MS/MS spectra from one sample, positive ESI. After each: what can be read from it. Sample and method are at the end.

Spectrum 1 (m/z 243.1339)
55.0549: 499 <C4H7+>, 70.0656: 562 <C4H8N+>, 83.0606: 1132, 84.0446: 5410 <C4H6NO+>, 84.0809: 871 <C5H10N+>, 86.0965: 10000 <C5H12N+>, 90.9379: 519, 101.8981: 531, 108.8991: 479, 132.1020: 5732 <C6H14NO2+>, 197.1284: 5825 <C10H17N2O2+ (CH2O2 lost)>, 226.0686: 535, 243.1337: 4971 <precursor>
Best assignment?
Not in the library, but it fragments like Pyroglutamylvaline (CC(C)C(NC(=O)C1CCC(=O)N1)C(=O)O) offset by +14.0157 = +CH2. 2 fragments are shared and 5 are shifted. That gives C11H18N2O4 ([M+H]+). Suggests one more CH2 (methylated form or homolog). The formula is firmer than the structure. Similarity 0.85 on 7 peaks. Observed at 0.6 min.

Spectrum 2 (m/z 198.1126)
72.0807: 163 <C4H10N+>, 74.0965: 227 <C4H12N+>, 81.0335: 213 <C5H5O+>, 84.0445: 200 <C4H6NO+>, 84.0808: 170 <C5H10N+>, 86.0963: 255 <C5H12N+>, 97.0757: 165, 98.0710: 174, 100.0756: 227 <C5H10NO+ (C5H6O2 lost)>, 112.0752: 255 <C6H10NO+ (C4H6O2 lost)>, 138.0913: 3918 <C8H12NO+ (C2H4O2 lost)>, 139.0951: 138, 152.1071: 2163 <C9H14NO+ (CH2O2 lost)>, 174.9846: 144, 180.1015: 677 <C10H14NO2+ (H2O lost)>, 198.1118: 10000 <precursor>
Annotation?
Composition C10H16NO3+; not identified further. (p = 1.00). Observed at 0.6 min.

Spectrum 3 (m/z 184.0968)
55.0184: 337, 67.0546: 583 <C5H7+>, 84.0809: 492 <C5H10N+>, 84.9600: 487, 86.0965: 2676 <C5H12N+ (C4H2O3 lost)>, 95.0490: 2379 <C6H7O+ (C3H7NO2 lost)>, 113.0596: 526 <C6H9O2+ (C3H5NO lost)>, 124.0757: 10000 <C7H10NO+ (C2H4O2 lost)>, 126.0547: 354, 137.0707: 360, 138.0549: 373, 138.0917: 951 <C8H12NO+ (CH2O2 lost)>, 142.0862: 1821 <C7H12NO2+ (C2H2O lost)>, 166.0497: 2209, 166.0865: 1890 <C9H12NO2+ (H2O lost)>, 166.0981: 1080, 184.0959: 9126 <precursor>
What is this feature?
Composition C9H14NO3+; not identified further. (p = 1.00). Observed at 0.5 min.

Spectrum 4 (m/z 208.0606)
84.9597: 1050, 143.9970: 311, 149.0599: 1125 <C9H9O2+ (CHNO2 lost)>, 162.0550: 10000 <C9H8NO2+ (CH2O2 lost)>, 208.0603: 1118 <precursor>
Which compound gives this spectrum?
Ion C10H10NO4+, likely [M+H]+ of C10H9NO4; structure open. (p = 0.92). Observed at 1.8 min.

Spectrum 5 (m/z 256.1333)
55.0548: 1610 <C4H7+>, 83.0491: 616 <C5H7O+>, 101.0597: 2844 <C5H9O2+>, 140.0683: 648, 152.9220: 263, 156.0808: 8730 <C11H10N+>, 157.0841: 383, 158.9279: 320, 204.9357: 284, 232.9273: 602, 256.1331: 10000 <precursor>
Annotation?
Ion C16H18NO2+, likely [M]+ of C16H18NO2; structure open. Likely class: Pyridines and derivatives. (p = 0.95). Observed at 2.5 min.
Possible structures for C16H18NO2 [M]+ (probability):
  O=C(O)CCCC[n+]1ccc(-c2ccccc2)cc1 (in silico), p=0.18
  O=C(O)CCCC[n+]1cccc(-c2ccccc2)c1 (in silico), p=0.03
  none of these, p=0.79

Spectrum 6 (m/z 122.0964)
78.9974: 499, 95.0493: 927, 97.0075: 1853, 105.0699: 10000 <C8H9+ (NH3 lost)>, 106.0732: 524, 116.9662: 319, 122.0960: 1201 <precursor>
What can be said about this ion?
Composition C8H12N+; not identified further. Likely class: Benzene and substituted derivatives. (p = 1.00). Observed at 0.7 min.

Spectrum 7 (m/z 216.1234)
93.0703: 463 <C7H9+>, 96.0443: 2292 <C5H6NO+>, 121.0647: 10000 <C8H9O+ (C2H9NO3 lost)>, 122.0687: 406, 138.0911: 1625 <C8H12NO+ (C2H6O3 lost)>, 152.1076: 328, 157.0263: 410, 198.1123: 3047 <C10H16NO3+ (H2O lost)>, 216.1234: 400 <precursor>
Which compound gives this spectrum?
Ion C10H18NO4+, likely [M+H]+ of C10H17NO4; structure open. (p = 0.86). Observed at 0.7 min.

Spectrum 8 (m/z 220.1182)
69.0702: 354 <C5H9+>, 72.0447: 834 <C3H6NO+>, 85.0649: 825 <C5H9O+>, 86.0965: 323 <C5H12N+>, 90.0550: 10000 <C3H8NO2+>, 95.0490: 366 <C6H7O+>, 98.0237: 754 <C4H4NO2+>, 103.0753: 798 <C5H11O2+>, 116.0342: 1763 <C4H6NO3+>, 124.0757: 1332 <C7H10NO+ (C2H8O4 lost)>, 142.0865: 601 <C7H12NO2+ (C2H6O3 lost)>, 174.1122: 408 <C8H16NO3+ (CH2O2 lost)>, 184.0968: 2439 <C9H14NO3+ (2 H2O lost)>, 202.1072: 3054 <C9H16NO4+ (H2O lost)>, 220.1182: 2737 <precursor>
What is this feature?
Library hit: pantothenic acid; C9H17NO5; [M+H]+; CC(C)(CO)C(O)C(=O)NCCC(=O)O. (Organooxygen compounds). Observed at 0.5 min.

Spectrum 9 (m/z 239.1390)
55.0549: 551 <C4H7+>, 58.0657: 667 <C3H8N+>, 70.0657: 646 <C4H8N+>, 72.0813: 508 <C4H10N+>, 84.0811: 739 <C5H10N+>, 101.0598: 946 <C5H9O2+>, 122.0608: 592 <C7H8NO+>, 123.0916: 3560 <C7H11N2+>, 150.0550: 427 <C8H8NO2+ (C4H11NO lost)>, 221.1289: 645 <C12H17N2O2+ (H2O lost)>, 222.0759: 476, 239.1382: 10000 <precursor>
Best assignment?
Composition C12H19N2O3+; not identified further. (p = 0.98). Observed at 0.6 min.

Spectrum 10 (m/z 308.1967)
53.9778: 320, 83.8907: 342, 84.0809: 10000 <C5H10N+>, 88.0758: 389, 132.0786: 412, 171.1493: 852 <C9H19N2O+>, 176.0705: 5205 <C10H10NO2+>, 263.1392: 1727 <C14H19N2O3+ (C2H7N lost)>, 308.1976: 1779 <precursor>
Annotation?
Composition C16H26N3O3+; not identified further. (p = 0.98). Observed at 2.1 min.

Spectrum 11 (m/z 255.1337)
55.0547: 864 <C4H7+>, 70.0654: 1727 <C4H8N+>, 72.0811: 974 <C4H10N+>, 84.0810: 2325 <C5H10N+>, 87.0441: 561 <C4H7O2+>, 96.0442: 518 <C5H6NO+>, 101.0595: 3171 <C5H9O2+>, 110.0711: 917, 112.0756: 466 <C6H10NO+>, 116.0705: 662 <C5H10NO2+>, 123.0919: 690 <C7H11N2+>, 126.0550: 679 <C6H8NO2+>, 151.0628: 489 <C8H9NO2+•>, 155.0815: 640 <C7H11N2O2+>, 156.0768: 1060, 158.0928: 536, 195.1124: 1887 <C10H15N2O2+ (C2H4O2 lost)>, 209.1270: 760, 210.1112: 953, 236.1284: 734, 237.1236: 537 <C12H17N2O3+ (H2O lost)>, 255.1351: 10000 <precursor>
Identity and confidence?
Composition C12H19N2O4+; not identified further. (p = 0.99). Observed at 0.5 min.

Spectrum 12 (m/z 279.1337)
70.0655: 2200 <C4H8N+>, 84.0809: 3479 <C5H10N+>, 97.9808: 445, 100.9895: 522, 104.1071: 1064, 116.0704: 7529 <C5H10NO2+>, 119.0488: 564 <C8H7O+>, 120.0803: 810 <C8H10N+>, 131.0582: 655, 136.0756: 10000 <C8H10NO+>, 159.9658: 577, 175.9208: 484, 179.1175: 618, 212.7628: 637, 221.0189: 2178, 234.1129: 2410 <C13H16NO3+ (CH3NO lost)>, 261.1234: 734, 262.1076: 1239 <C14H16NO4+ (NH3 lost)>, 279.1336: 3945 <precursor>
What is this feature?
[M+H]+ of C14H18N2O4. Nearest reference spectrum tyrosyl-proline, NC(Cc1ccc(O)cc1)C(=O)N1CCCC1C(=O)O; the fit is partial, so an isomer is as likely. Class: Organic acids and derivatives > Carboxylic acids and derivatives. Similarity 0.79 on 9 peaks. Observed at 0.6 min.

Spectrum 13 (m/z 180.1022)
55.0548: 3210 <C4H7+>, 56.9653: 4038, 59.0496: 814 <C3H7O+>, 80.0497: 9658 <C5H6N+>, 83.0493: 2185 <C5H7O+ (C5H7NO lost)>, 94.0650: 630 <C6H8N+ (C4H6O2 lost)>, 97.9915: 1930, 101.0598: 5298 <C5H9O2+ (C5H5N lost)>, 116.0020: 872, 116.9721: 909, 120.0814: 564 <C8H10N+ (C2H4O2 lost)>, 134.0124: 356, 135.0803: 378, 140.0683: 725, 150.0912: 1020 <C9H12NO+ (CH2O lost)>, 180.1019: 10000 <precursor>
What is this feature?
Composition C10H14NO2+; not identified further. (p = 1.00). Observed at 2.4 min.
Possible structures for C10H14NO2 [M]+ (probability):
  carboxybutylpyridinium, O=C(O)CCCC[n+]1ccccc1, p=0.29
  none of these, p=0.71

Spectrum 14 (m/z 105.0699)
53.0391: 261 <C4H5+ (C4H4 lost)>, 60.0812: 105, 79.0544: 2249 <C6H7+ (C2H2 lost)>, 80.0576: 75, 95.0491: 331, 103.0542: 1924, 105.0699: 10000 <precursor>
Identity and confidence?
Composition C8H9+; not identified further. (p = 1.00). Observed at 0.6 min.

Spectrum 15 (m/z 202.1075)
57.0707: 461 <C4H9+>, 69.0702: 562 <C5H9+>, 70.0656: 634 <C4H8N+>, 72.0449: 768 <C3H6NO+>, 72.0813: 748 <C4H10N+>, 73.0288: 1039 <C3H5O2+>, 85.0652: 516 <C5H9O+>, 86.0967: 2625 <C5H12N+>, 95.0492: 749 <C6H7O+>, 98.0238: 930 <C4H4NO2+>, 100.0395: 859 <C4H6NO2+>, 116.0342: 3496 <C4H6NO3+ (C5H10O lost)>, 124.0762: 2668 <C7H10NO+ (C2H6O3 lost)>, 141.8887: 434, 142.0864: 3645 <C7H12NO2+ (C2H4O2 lost)>, 152.0359: 464, 156.1028: 555 <C8H14NO2+ (CH2O2 lost)>, 156.1390: 1059, 160.0974: 743 <C7H14NO3+ (C2H2O lost)>, 184.0969: 3372 <C9H14NO3+ (H2O lost)>, 202.1072: 10000 <precursor>
Annotation?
Composition C9H16NO4+; not identified further. Likely class: Organooxygen compounds. (p = 1.00). Observed at 0.6 min.

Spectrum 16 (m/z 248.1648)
64.0034: 324, 84.0808: 556 <C5H10N+>, 101.0597: 835 <C5H9O2+>, 118.1603: 330, 148.1120: 4319 <C10H14N+>, 174.8995: 400, 248.1645: 10000 <precursor>
Best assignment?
Composition C15H22NO2+; not identified further. (p = 0.97). Observed at 2.4 min.

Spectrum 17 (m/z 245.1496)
55.0547: 293 <C4H7+>, 70.0654: 1060 <C4H8N+>, 84.0808: 932 <C5H10N+>, 86.0599: 804 <C4H8NO+>, 86.0965: 960 <C5H12N+>, 87.0438: 704 <C4H7O2+>, 100.0757: 4114 <C5H10NO+>, 101.0597: 2944 <C5H9O2+>, 104.0703: 634 <C4H10NO2+>, 112.0752: 251 <C6H10NO+>, 115.0865: 307 <C5H11N2O+>, 116.0702: 575 <C5H10NO2+>, 118.0861: 2090 <C5H12NO2+>, 129.1018: 241 <C6H13N2O+>, 131.0572: 495, 145.0966: 323 <C6H13N2O2+>, 146.0709: 487, 150.0907: 531 <C9H12NO+ (C2H9NO3 lost)>, 182.1170: 790 <C10H16NO2+ (CH5NO2 lost)>, 200.1283: 2815 <C10H18NO3+ (CH3NO lost)>, 228.1224: 1128 <C11H18NO4+ (NH3 lost)>, 245.1488: 10000 <precursor>
What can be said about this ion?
Composition C11H21N2O4+; not identified further. Likely class: Carboxylic acids and derivatives. (p = 1.00). Observed at 0.5 min.

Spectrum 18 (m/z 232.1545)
60.0811: 873 <C3H10N+>, 74.0603: 953 <C3H8NO+>, 84.0806: 327, 85.0285: 10000 <C4H5O2+>, 86.0965: 2052 <C5H12N+>, 132.1017: 308, 137.0592: 414 <C8H9O2+ (C3H13NO2 lost)>, 173.0812: 1711 <C8H13O4+ (C3H9N lost)>, 232.1543: 3362 <precursor>
What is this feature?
CAR 4:0, C11H21NO4, [M+H]+; acylcarnitine by its class-specific fragments. The spectrum gives chain length, not branching or attachment site. Observed at 0.6 min.

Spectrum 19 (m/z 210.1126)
55.0547: 2839 <C4H7+>, 59.0496: 823 <C3H7O+>, 70.0655: 567 <C4H8N+>, 83.0493: 1602 <C5H7O+>, 84.0808: 655 <C5H10N+>, 87.0441: 607 <C4H7O2+>, 101.0597: 5024 <C5H9O2+>, 109.0758: 492, 110.0600: 9111 <C6H8NO+>, 123.0913: 701, 164.0699: 507 <C9H10NO2+ (C2H6O lost)>, 182.0666: 551, 192.1009: 364, 210.1120: 10000 <precursor>
Identity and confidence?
Composition C11H16NO3+; not identified further. (p = 0.99). Observed at 0.5 min.
Possible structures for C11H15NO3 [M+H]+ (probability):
  5-(4-methyl-2-oxo-1-pyridinyl)pentanoic acid, Cc1ccn(CCCCC(=O)O)c(=O)c1, p=0.06
  5-(3-methyl-2-oxo-1-pyridinyl)pentanoic acid, Cc1cccn(CCCCC(=O)O)c1=O, p=0.04
  none of these, p=0.90

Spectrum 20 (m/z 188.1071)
55.0548: 628 <C4H7+>, 70.0657: 389 <C4H8N+>, 71.0872: 406, 88.0217: 913, 88.1123: 632, 90.9158: 345, 100.0759: 856 <C5H10NO+ (C7H4 lost)>, 101.0602: 2130, 144.0810: 1008 <C10H10N+ (C2H4O lost)>, 146.0608: 890 <C9H8NO+ (C3H6 lost)>, 146.0968: 2050 <C10H12N+ (C2H2O lost)>, 155.0728: 496 <C11H9N+•>, 170.0968: 3413 <C12H12N+ (H2O lost)>, 170.8006: 465, 188.1071: 10000 <precursor>
What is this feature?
Composition C12H14NO+; not identified further. (p = 1.00). Observed at 1.5 min.

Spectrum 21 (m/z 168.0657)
55.0185: 391 <C3H3O+>, 70.0658: 621 <C4H8N+ (C4H2O3 lost)>, 84.9601: 1600, 94.0652: 622 <C6H8N+ (C2H2O3 lost)>, 95.0605: 717, 96.0444: 3057 <C5H6NO+ (C3H4O2 lost)>, 98.0604: 1210 <C5H8NO+ (C3H2O2 lost)>, 109.0766: 705, 122.0605: 1660 <C7H8NO+ (CH2O2 lost)>, 123.0922: 1343, 124.0761: 414 <C7H10NO+ (CO2 lost)>, 125.0716: 508, 126.0551: 1525 <C6H8NO2+ (C2H2O lost)>, 130.9825: 1230, 138.0549: 3630 <C7H8NO2+ (CH2O lost)>, 140.0340: 2102 <C6H6NO3+ (C2H4 lost)>, 140.0713: 1799 <C7H10NO2+ (CO lost)>, 144.9662: 498, 144.9975: 2642, 150.0553: 2430 <C8H8NO2+ (H2O lost)>, 151.0869: 1312, 168.0653: 10000 <precursor>
Annotation?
Composition C8H10NO3+; not identified further. (p = 1.00). Observed at 0.5 min.

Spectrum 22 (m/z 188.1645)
73.0863: 395, 88.1120: 673 <C5H14N+>, 93.9645: 415, 100.0755: 3298 <C5H10NO+ (C5H12O lost)>, 101.0596: 3860 <C5H9O2+ (C5H13N lost)>, 146.0600: 2014, 170.1540: 726 <C10H20NO+ (H2O lost)>, 188.1642: 10000 <precursor>
Annotation?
Ion C10H22NO2+, likely [M+H]+ of C10H21NO2; structure open. (p = 0.96). Observed at 1.4 min.

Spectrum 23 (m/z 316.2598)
84.0806: 378, 86.0966: 6592 <C5H12N+>, 98.0965: 955 <C6H12N+>, 108.9517: 397, 116.1070: 10000 <C6H14NO+>, 133.1336: 5845 <C6H17N2O+>, 156.1385: 4465 <C9H18NO+>, 184.1337: 598 <C10H18NO2+>, 298.2494: 596 <C16H32N3O2+ (H2O lost)>, 316.2594: 5576 <precursor>
Best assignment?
Formula C16H33N3O3 ([M+H]+), rings plus double bonds: 2. No structure assigned. Observed at 2.3 min.

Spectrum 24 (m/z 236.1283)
55.0549: 887 <C4H7+>, 84.8981: 627, 101.0599: 1125 <C5H9O2+>, 105.0699: 9087 <C8H9+>, 134.0969: 667 <C9H12N+>, 137.1077: 3257, 176.0708: 874 <C10H10NO2+ (C3H8O lost)>, 218.0941: 1038 <C13H14O3+•>, 220.1335: 640, 236.1291: 10000 <precursor>
What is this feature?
Composition C13H18NO3+; not identified further. (p = 0.99). Observed at 0.8 min.

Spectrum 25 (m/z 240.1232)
55.0547: 1547 <C4H7+>, 70.9327: 298, 83.0495: 411 <C5H7O+>, 101.0596: 1881 <C5H9O2+>, 121.9724: 345, 140.0706: 5581 <C7H10NO2+>, 158.0354: 363, 188.0133: 357, 240.1231: 10000 <precursor>
Identity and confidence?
Composition C12H18NO4+; not identified further. (p = 0.99). Observed at 1.0 min.
Possible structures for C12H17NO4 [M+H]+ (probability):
  CCc1c(O)c(=O)ccn1CCCCC(=O)O (in silico), p=0.17
  none of these, p=0.83

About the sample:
Species: Rattus norvegicus
MS platform: Q Exactive
Study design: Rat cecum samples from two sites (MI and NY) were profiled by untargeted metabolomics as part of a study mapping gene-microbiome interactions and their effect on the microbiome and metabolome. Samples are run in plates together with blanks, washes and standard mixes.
Extract: 50% MeOH
Method: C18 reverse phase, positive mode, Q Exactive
Setting: site MI
Material: cecum
Study: CMI - SEED - Cecum Metabolomics
MassIVE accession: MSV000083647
